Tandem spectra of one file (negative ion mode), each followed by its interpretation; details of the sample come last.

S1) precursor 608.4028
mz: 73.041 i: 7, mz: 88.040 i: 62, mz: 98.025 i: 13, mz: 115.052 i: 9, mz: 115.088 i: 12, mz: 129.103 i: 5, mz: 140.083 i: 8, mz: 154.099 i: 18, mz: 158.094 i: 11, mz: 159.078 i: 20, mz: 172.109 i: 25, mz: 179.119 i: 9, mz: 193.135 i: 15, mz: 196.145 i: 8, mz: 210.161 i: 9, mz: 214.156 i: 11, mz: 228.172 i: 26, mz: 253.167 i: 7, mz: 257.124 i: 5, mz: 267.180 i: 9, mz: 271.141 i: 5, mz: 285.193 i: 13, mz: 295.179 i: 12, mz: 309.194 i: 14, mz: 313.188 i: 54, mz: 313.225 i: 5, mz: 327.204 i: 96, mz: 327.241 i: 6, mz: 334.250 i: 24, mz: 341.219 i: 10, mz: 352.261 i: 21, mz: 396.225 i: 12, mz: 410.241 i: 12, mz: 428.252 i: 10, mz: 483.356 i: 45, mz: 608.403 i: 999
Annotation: C31H54N5O7-; most likely C31H55N5O7 as [M-H]-. No structure assigned. (p = 0.99).
Ranked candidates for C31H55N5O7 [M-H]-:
- CCCCCCCCCC1CC(O)=NCC(O)=NC(C(C)C)C(O)=NC(CC(C)C)C(O)=NC(C)C(O)=NC(C)C(=O)O1, p=6%
- CCCCCCCC(C)C1CC(=O)NCC(=O)NC(C(C)C)C(=O)NC(CC(C)C)C(=O)NC(C)C(=O)NC(C)C(=O)O1 (in silico), p=4%
- none of these, p=90%

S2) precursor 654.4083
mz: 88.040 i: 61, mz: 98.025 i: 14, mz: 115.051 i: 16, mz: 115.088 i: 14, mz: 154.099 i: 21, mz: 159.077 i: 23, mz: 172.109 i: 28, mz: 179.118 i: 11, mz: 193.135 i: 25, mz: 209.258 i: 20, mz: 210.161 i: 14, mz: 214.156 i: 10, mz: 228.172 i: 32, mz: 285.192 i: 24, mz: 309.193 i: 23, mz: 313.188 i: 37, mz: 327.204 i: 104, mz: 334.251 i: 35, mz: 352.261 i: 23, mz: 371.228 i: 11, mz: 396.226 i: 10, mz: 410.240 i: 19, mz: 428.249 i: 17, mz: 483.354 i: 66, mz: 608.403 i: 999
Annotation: Ion formula C32H56N5O9-; adduct and structure open. Class: Peptidomimetics. (p = 1.00).

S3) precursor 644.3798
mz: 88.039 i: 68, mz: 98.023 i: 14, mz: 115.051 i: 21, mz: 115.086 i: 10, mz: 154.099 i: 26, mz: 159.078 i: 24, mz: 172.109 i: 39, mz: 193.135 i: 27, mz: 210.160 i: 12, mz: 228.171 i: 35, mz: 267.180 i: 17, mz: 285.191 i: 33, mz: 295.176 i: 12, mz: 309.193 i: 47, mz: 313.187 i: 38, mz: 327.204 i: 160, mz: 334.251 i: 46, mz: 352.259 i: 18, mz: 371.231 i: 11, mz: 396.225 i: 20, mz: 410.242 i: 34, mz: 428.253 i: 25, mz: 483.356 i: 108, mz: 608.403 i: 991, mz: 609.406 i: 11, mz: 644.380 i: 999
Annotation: C31H55ClN5O7-; most likely C31H55N5O7 as [M+Cl]-. No structure assigned. (p = 0.94).

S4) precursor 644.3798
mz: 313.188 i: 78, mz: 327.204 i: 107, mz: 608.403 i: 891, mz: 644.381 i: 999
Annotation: C31H55ClN5O7-; most likely C31H55N5O7 as [M+Cl]-. No structure assigned. This ion alone may not settle the call. (p = 0.90).

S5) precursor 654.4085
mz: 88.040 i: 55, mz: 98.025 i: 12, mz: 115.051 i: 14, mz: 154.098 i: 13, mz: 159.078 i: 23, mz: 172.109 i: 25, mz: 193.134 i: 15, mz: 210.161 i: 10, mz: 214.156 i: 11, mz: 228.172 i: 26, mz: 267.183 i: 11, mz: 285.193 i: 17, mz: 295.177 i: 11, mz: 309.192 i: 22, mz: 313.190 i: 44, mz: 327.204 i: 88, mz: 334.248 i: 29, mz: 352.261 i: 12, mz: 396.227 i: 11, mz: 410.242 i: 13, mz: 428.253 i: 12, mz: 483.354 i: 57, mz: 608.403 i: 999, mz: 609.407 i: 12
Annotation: Ion formula C32H56N5O9-; adduct and structure open. (p = 1.00).

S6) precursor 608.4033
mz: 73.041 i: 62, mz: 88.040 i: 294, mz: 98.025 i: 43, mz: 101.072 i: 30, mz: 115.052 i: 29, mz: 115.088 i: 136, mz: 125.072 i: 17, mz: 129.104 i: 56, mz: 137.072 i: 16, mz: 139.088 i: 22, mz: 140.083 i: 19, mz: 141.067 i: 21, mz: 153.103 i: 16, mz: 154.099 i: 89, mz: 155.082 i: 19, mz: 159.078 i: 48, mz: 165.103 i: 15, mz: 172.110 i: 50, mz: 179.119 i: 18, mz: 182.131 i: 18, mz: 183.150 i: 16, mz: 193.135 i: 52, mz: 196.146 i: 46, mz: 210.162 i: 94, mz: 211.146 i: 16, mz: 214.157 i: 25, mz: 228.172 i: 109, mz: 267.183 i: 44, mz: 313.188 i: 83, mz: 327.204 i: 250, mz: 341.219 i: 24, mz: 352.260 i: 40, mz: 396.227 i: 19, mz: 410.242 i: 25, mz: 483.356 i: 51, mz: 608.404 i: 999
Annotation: C31H54N5O7-; most likely C31H55N5O7 as [M-H]-. No structure assigned. Class: Peptidomimetics. (p = 0.98).
Ranked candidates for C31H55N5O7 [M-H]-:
- CCCCCCCCCC1CC(O)=NCC(O)=NC(C(C)C)C(O)=NC(CC(C)C)C(O)=NC(C)C(O)=NC(C)C(=O)O1, p=6%
- CCCCCCCC(C)C1CC(=O)NCC(=O)NC(C(C)C)C(=O)NC(CC(C)C)C(=O)NC(C)C(=O)NC(C)C(=O)O1 (in silico), p=4%
- none of these, p=90%

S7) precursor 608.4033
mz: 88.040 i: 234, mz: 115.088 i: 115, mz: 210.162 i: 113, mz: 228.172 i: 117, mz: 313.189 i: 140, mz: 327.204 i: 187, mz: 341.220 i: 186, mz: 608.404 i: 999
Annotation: C31H54N5O7-; most likely C31H55N5O7 as [M-H]-. No structure assigned. (p = 0.95).

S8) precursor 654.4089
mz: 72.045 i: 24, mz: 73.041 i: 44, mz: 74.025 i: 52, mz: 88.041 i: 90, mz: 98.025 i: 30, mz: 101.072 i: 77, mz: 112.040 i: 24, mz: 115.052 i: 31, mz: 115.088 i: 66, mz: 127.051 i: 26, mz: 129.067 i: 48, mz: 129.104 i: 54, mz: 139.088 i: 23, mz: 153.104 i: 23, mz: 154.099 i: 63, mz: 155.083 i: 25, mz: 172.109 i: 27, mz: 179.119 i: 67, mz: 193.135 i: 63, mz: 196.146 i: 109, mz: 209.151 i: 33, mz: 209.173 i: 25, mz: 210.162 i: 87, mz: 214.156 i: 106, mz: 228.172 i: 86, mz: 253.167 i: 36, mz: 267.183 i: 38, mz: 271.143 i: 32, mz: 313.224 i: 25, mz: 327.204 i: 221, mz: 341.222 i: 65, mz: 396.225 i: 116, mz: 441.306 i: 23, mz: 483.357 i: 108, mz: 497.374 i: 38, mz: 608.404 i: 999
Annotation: Ion formula C32H56N5O9-; adduct and structure open. Class: Peptidomimetics. (p = 1.00).
